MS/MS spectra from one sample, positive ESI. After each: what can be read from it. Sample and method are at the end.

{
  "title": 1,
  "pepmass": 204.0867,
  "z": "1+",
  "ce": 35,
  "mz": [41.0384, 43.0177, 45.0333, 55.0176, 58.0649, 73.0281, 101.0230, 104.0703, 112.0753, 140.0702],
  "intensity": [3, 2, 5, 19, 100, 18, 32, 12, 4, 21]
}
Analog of 2-(3-carboxypropanoylamino)-3-methylpentanoic acid (CCC(C)C(NC(=O)CCC(=O)O)C(=O)O); mass difference -28.0313, -C2H4. Formula C8H13NO5, [M+H]+. The formula is firmer than the structure. RT = 5.4 min.
Peaks:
- 140.0702 C7H10NO2+
- 104.0703 C4H10NO2+
- 101.0230 C4H5O3+
- 73.0281 C3H5O2+
- 58.0649 C3H8N+
- 55.0176 C3H3O+
- 45.0333 C2H5O+
- 41.0384 C3H5+

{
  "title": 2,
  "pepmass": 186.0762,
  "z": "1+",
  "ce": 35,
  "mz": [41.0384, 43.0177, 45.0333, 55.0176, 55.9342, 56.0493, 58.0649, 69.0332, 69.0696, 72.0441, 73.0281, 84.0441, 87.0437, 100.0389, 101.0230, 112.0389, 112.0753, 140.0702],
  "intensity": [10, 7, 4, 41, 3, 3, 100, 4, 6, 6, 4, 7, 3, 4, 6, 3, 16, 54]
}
Ion formula C8H12NO4+; adduct and structure open. RT = 5.4 min.
Peaks:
- 140.0702 C7H10NO2+
- 112.0753 C6H10NO+
- 101.0230 C4H5O3+
- 100.0389 C4H6NO2+
- 84.0441 C4H6NO+
- 72.0441 C3H6NO+
- 69.0696 C5H9+
- 69.0332 C4H5O+
- 58.0649 C3H8N+
- 55.0176 C3H3O+
- 45.0333 C2H5O+
- 43.0177 C2H3O+
- 41.0384 C3H5+

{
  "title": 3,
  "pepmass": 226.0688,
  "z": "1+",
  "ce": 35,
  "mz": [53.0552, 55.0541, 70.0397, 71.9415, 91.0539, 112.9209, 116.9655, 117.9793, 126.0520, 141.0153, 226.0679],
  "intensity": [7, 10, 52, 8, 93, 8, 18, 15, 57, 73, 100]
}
C8H13NNaO5+; most likely C8H13NO5 as [M+Na]+. No structure assigned. This ion alone may not settle the call. RT = 5.4 min.
Peaks:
- 226.0679 C8H13NNaO5+ (precursor)
- 141.0153 C4H6NaO4+
- 126.0520 C4H9NNaO2+
- 91.0539 C7H7+
- 55.0541 C4H7+

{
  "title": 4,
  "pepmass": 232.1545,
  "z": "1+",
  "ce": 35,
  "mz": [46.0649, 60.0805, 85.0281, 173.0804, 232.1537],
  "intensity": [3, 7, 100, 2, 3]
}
Ion formula C11H22NO4+; adduct and structure open. Class: Fatty Acyls. RT = 5.4 min.
Peaks:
- 232.1537 C11H22NO4+ (precursor)
- 85.0281 C4H5O2+
- 60.0805 C3H10N+

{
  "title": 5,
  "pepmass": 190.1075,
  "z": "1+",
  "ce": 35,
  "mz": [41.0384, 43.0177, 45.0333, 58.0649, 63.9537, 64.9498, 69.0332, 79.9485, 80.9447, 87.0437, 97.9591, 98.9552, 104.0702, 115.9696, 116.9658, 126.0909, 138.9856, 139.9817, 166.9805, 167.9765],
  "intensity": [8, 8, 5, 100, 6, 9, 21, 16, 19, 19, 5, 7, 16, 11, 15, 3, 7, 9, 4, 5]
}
Ion formula C8H16NO4+; adduct and structure open. RT = 5.5 min.
Peaks:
- 104.0702 C4H10NO2+
- 87.0437 C4H7O2+
- 69.0332 C4H5O+
- 58.0649 C3H8N+
- 45.0333 C2H5O+
- 43.0177 C2H3O+
- 41.0384 C3H5+

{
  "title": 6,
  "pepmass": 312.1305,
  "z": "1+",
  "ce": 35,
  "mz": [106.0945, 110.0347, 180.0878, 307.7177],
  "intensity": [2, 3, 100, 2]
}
C12H18N5O5+; most likely C12H17N5O5 as [M+H]+. No structure assigned. Class: Purine nucleosides. RT = 5.6 min.
Peaks:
- 180.0878 C7H10N5O+
Possible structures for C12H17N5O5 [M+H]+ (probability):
- N2,N2-Dimethylguanosine, CN(C)c1nc2c(ncn2C2OC(CO)C(O)C2O)c(=O)[nH]1: 0.30
- none of these: 0.70

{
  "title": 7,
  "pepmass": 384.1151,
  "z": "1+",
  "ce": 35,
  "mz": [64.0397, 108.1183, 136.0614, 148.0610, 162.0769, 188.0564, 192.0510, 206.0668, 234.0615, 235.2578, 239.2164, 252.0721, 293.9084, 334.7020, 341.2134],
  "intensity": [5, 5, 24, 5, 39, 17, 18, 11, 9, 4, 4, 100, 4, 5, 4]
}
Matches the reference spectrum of S-N6-succinyladenosine. Formula C14H17N5O8, ion [M+H]+, structure O=C(O)CC(Nc1ncnc2c1ncn2C1OC(CO)C(O)C1O)C(=O)O. (Nucleosides, nucleotides, and analogues > Purine nucleosides). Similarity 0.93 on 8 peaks. RT = 5.6 min.
Peaks:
- 252.0721 C9H10N5O4+ (piece *n1cnc2c(NC(CC(=O)O)C(=O)O)ncnc21)
- 234.0615 C9H8N5O3+
- 206.0668 C8H8N5O2+
- 192.0510 C7H6N5O2+
- 188.0564 C8H6N5O+
- 162.0769 C7H8N5+
- 148.0610 C6H6N5+
- 136.0614 C5H6N5+ protonated adenine

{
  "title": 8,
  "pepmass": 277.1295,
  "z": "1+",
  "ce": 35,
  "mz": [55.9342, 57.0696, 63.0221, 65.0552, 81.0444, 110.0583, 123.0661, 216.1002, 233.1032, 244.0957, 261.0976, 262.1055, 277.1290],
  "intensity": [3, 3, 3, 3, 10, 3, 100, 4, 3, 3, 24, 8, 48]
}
Ion formula C13H17N4O3+; adduct and structure open. Class: Phenols. RT = 5.6 min.
Peaks:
- 277.1290 C13H17N4O3+ (precursor)
- 261.0976 C12H13N4O3+
- 123.0661 C5H7N4+
- 81.0444 C4H5N2+

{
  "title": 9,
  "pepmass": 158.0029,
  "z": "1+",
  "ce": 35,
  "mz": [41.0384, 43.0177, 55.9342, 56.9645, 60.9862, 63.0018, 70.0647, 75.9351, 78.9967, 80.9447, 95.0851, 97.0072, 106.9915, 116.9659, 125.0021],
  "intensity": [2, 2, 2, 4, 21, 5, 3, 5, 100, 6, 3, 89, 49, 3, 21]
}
Unknown. RT = 5.6 min

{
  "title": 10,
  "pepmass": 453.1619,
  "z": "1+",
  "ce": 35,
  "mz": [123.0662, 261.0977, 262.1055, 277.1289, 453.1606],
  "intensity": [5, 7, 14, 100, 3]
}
C19H25N4O9+; most likely C19H24N4O9 as [M+H]+. No structure assigned. Class: Organooxygen compounds. RT = 5.6 min.
Peaks:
- 453.1606 C19H25N4O9+ (precursor)
- 277.1289 C13H17N4O3+
- 262.1055 C12H14N4O3+•
- 261.0977 C12H13N4O3+
- 123.0662 C5H7N4+

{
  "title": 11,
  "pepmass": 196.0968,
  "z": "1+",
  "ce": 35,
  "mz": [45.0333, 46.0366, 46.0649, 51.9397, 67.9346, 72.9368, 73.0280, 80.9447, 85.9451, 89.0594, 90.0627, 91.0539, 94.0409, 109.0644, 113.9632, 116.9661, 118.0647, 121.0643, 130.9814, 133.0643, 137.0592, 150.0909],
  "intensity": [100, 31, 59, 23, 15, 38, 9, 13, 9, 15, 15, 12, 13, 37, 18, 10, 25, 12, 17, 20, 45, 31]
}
Ion formula C10H14NO3+; adduct and structure open. Class: Carboxylic acids and derivatives. RT = 5.7 min.
Peaks:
- 150.0909 C9H12NO+
- 137.0592 C8H9O2+
- 133.0643 C9H9O+
- 121.0643 C8H9O+
- 118.0647 C8H8N+
- 109.0644 C7H9O+
- 94.0409 C6H6O+•
- 91.0539 C7H7+
- 89.0594 C4H9O2+
- 73.0280 C3H5O2+
- 46.0649 C2H8N+
- 45.0333 C2H5O+

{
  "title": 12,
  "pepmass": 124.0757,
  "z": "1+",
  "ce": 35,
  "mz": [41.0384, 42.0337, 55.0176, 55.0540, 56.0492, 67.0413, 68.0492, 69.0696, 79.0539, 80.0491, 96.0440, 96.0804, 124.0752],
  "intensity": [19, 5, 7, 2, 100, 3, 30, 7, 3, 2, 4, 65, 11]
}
Ion formula C7H10NO+; adduct and structure open. RT = 5.7 min.
Peaks:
- 124.0752 C7H10NO+ (precursor)
- 96.0804 C6H10N+
- 96.0440 C5H6NO+
- 69.0696 C5H9+
- 68.0492 C4H6N+
- 56.0492 C3H6N+
- 55.0176 C3H3O+
- 42.0337 C2H4N+
- 41.0384 C3H5+

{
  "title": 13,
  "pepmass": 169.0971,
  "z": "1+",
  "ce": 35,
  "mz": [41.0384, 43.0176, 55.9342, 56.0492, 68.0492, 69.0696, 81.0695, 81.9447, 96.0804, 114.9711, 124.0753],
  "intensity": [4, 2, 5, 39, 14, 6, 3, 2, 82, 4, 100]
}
Ion formula C8H13N2O2+; adduct and structure open. RT = 5.7 min.
Peaks:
- 124.0753 C7H10NO+
- 96.0804 C6H10N+
- 69.0696 C5H9+
- 68.0492 C4H6N+
- 56.0492 C3H6N+
- 41.0384 C3H5+

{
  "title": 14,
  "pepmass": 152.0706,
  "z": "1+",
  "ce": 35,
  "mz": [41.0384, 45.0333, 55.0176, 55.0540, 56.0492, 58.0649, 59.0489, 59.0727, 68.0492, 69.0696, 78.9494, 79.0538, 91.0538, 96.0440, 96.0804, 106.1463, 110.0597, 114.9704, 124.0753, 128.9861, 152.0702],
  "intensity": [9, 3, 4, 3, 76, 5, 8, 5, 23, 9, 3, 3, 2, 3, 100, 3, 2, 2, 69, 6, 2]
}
Ion formula C8H10NO2+; adduct and structure open. RT = 5.7 min.
Peaks:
- 152.0702 C8H10NO2+ (precursor)
- 124.0753 C7H10NO+
- 96.0804 C6H10N+
- 69.0696 C5H9+
- 68.0492 C4H6N+
- 59.0489 C3H7O+
- 56.0492 C3H6N+
- 55.0176 C3H3O+
- 41.0384 C3H5+

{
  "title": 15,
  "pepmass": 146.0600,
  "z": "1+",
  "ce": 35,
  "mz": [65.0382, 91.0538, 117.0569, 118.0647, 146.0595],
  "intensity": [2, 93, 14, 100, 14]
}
Ion formula C9H8NO+; adduct and structure open. Possibly formed in the source. RT = 5.8 min.
Peaks:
- 146.0595 C9H8NO+ (precursor)
- 118.0647 C8H8N+
- 117.0569 C8H7N+•
- 91.0538 C7H7+

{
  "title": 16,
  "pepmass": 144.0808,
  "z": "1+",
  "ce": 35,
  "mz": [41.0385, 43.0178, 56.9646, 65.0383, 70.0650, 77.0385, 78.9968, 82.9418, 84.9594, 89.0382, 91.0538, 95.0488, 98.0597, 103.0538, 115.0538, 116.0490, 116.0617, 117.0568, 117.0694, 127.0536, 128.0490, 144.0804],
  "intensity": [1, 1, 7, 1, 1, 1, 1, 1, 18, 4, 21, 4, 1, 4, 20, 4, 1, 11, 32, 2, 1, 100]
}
Ion formula C10H10N+; adduct and structure open. Class: Indoles and derivatives. Possibly formed in the source. RT = 5.8 min.
Peaks:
- 144.0804 C10H10N+ (precursor)
- 128.0490 C9H6N+
- 127.0536 C10H7+
- 117.0694 C9H9+
- 117.0568 C8H7N+•
- 116.0490 C8H6N+
- 115.0538 C9H7+
- 103.0538 C8H7+
- 91.0538 C7H7+
- 89.0382 C7H5+
- 77.0385 C6H5+
- 65.0383 C5H5+
- 41.0385 C3H5+

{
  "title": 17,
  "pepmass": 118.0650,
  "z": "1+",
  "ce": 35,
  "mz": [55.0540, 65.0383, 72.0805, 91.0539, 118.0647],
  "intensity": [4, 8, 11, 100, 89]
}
Ion formula C8H8N+; adduct and structure open. RT = 5.8 min.
Peaks:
- 118.0647 C8H8N+ (precursor)
- 91.0539 C7H7+
- 65.0383 C5H5+

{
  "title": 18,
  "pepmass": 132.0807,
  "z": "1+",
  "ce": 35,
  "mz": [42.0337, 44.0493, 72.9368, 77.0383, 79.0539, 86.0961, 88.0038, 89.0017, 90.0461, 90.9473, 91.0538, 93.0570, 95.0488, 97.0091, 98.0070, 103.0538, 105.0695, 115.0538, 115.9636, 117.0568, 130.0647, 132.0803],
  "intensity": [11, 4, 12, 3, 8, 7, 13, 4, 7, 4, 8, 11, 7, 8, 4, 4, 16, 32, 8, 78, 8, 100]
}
Ion formula C9H10N+; adduct and structure open. RT = 5.8 min.
Peaks:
- 132.0803 C9H10N+ (precursor)
- 117.0568 C8H7N+•
- 115.0538 C9H7+
- 105.0695 C8H9+
- 103.0538 C8H7+
- 93.0570 C6H7N+•
- 91.0538 C7H7+
- 79.0539 C6H7+
- 77.0383 C6H5+
- 44.0493 C2H6N+
- 42.0337 C2H4N+

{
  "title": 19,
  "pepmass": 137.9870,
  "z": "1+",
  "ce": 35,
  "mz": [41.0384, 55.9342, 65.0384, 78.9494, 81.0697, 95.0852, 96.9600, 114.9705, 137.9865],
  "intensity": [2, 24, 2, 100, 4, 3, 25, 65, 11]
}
Unknown. RT = 5.8 min

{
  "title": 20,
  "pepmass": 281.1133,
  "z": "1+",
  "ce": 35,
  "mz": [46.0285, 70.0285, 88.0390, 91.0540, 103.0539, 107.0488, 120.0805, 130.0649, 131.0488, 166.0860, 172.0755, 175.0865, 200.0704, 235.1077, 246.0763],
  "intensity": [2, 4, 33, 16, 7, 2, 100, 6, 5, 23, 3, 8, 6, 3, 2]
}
C13H16N2O5, seen as [M+H]+. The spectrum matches Asp-Phe, O=C(NC(Cc1ccccc1)C(=O)O)C(N)CC(=O)O (MSI level 2). RT = 5.8 min.
Peaks:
- 246.0763 C13H12NO4+
- 235.1077 C12H15N2O3+
- 200.0704 C12H10NO2+
- 175.0865 C10H11N2O+
- 172.0755 C11H10NO+
- 166.0860 C9H12NO2+ (piece *NC(Cc1ccccc1)C(=O)O)
- 131.0488 C9H7O+
- 130.0649 C9H8N+
- 120.0805 C8H10N+ phenylalanine immonium
- 107.0488 C7H7O+
- 103.0539 C8H7+
- 91.0540 C7H7+ benzyl/tropylium
- 88.0390 C3H6NO2+
- 70.0285 C3H4NO+
- 46.0285 CH4NO+

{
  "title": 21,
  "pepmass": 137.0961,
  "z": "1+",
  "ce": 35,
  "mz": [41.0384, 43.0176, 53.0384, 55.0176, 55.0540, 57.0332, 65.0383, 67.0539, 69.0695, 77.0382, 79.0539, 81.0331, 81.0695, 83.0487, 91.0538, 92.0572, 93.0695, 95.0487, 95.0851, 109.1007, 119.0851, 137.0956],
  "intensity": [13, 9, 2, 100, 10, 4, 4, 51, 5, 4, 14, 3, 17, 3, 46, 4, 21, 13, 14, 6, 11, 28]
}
Ion formula C9H13O+; adduct and structure open. Possibly formed in the source. RT = 5.9 min.
Peaks:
- 137.0956 C9H13O+ (precursor)
- 119.0851 C9H11+
- 109.1007 C8H13+
- 95.0851 C7H11+
- 95.0487 C6H7O+
- 93.0695 C7H9+
- 91.0538 C7H7+
- 81.0695 C6H9+
- 79.0539 C6H7+
- 77.0382 C6H5+
- 69.0695 C5H9+
- 67.0539 C5H7+
- 65.0383 C5H5+
- 55.0540 C4H7+
- 55.0176 C3H3O+
- 43.0176 C2H3O+
- 41.0384 C3H5+

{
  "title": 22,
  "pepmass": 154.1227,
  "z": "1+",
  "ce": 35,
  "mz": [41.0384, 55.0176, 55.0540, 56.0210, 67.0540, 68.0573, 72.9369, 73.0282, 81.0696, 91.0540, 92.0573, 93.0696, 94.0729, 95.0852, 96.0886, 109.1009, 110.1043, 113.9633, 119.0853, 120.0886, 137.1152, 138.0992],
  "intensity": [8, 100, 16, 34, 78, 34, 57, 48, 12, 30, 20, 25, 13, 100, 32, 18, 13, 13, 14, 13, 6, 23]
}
Ion formula C9H16NO+; adduct and structure open. RT = 5.9 min.
Peaks:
- 119.0853 C9H11+
- 109.1009 C8H13+
- 95.0852 C7H11+
- 93.0696 C7H9+
- 91.0540 C7H7+
- 81.0696 C6H9+
- 67.0540 C5H7+
- 55.0540 C4H7+
- 55.0176 C3H3O+
- 41.0384 C3H5+

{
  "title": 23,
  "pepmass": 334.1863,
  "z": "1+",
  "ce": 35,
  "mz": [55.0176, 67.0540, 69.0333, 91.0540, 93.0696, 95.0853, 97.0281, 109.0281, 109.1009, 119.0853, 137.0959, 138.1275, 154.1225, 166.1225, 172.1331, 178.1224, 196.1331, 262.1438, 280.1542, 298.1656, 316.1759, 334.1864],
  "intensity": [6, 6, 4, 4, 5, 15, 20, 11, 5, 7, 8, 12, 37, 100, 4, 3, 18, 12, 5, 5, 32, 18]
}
C15H28NO7+; most likely C15H27NO7 as [M+H]+. No structure assigned. RT = 5.9 min.
Peaks:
- 334.1864 C15H28NO7+ (precursor)
- 280.1542 C15H22NO4+
- 262.1438 C15H20NO3+
- 196.1331 C11H18NO2+
- 166.1225 C10H16NO+
- 154.1225 C9H16NO+
- 138.1275 C9H16N+
- 137.0959 C9H13O+
- 119.0853 C9H11+
- 109.1009 C8H13+
- 109.0281 C6H5O2+
- 97.0281 C5H5O2+
- 95.0853 C7H11+
- 93.0696 C7H9+
- 69.0333 C4H5O+
- 67.0540 C5H7+
- 55.0176 C3H3O+
Possible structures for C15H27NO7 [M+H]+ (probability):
- O=C(O)CC1(CNCC(=O)C(O)C(O)C(O)CO)CCCCC1 (in silico): 0.11
- none of these: 0.89

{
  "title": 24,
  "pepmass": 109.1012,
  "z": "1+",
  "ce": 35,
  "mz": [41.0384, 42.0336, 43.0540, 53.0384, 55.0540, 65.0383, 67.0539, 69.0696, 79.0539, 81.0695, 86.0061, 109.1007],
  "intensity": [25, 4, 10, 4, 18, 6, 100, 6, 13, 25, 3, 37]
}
Ion formula C8H13+; adduct and structure open. Possibly formed in the source. Co-elutes with scan 22, which gives this ion as a fragment: possibly formed in the source. RT = 5.9 min.
Peaks:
- 109.1007 C8H13+ (precursor)
- 81.0695 C6H9+
- 79.0539 C6H7+
- 69.0696 C5H9+
- 67.0539 C5H7+
- 65.0383 C5H5+
- 55.0540 C4H7+
- 53.0384 C4H5+
- 43.0540 C3H7+
- 41.0384 C3H5+

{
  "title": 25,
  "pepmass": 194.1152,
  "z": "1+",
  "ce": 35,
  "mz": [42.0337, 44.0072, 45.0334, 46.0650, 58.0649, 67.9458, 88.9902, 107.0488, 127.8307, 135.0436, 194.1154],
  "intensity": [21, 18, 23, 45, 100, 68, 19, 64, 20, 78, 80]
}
gabapentin, NCC1(CC(=O)O)CCCCC1; C9H17NO2, [M+Na]+. No standard was run. This ion alone may not settle the call. RT = 5.9 min.
Peaks:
- 194.1154 C9H17NNaO2+ (precursor)
- 107.0488 C7H7O+
- 58.0649 C3H8N+
- 46.0650 C2H8N+
- 45.0334 C2H5O+
- 42.0337 C2H4N+

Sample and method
Organism: Homo sapiens
Mass spectrometer: Thermo Orbitrap Fusion Lumos Tribrid
This injection: material: bone marrow serum; clinical group: leukemia, short-term responder to CD19 CAR T therapy; treatment: CD19 CAR T cell therapy; method: reversed-phase positive; time: day 28 after CAR T infusion; outcome: Short term responders
Data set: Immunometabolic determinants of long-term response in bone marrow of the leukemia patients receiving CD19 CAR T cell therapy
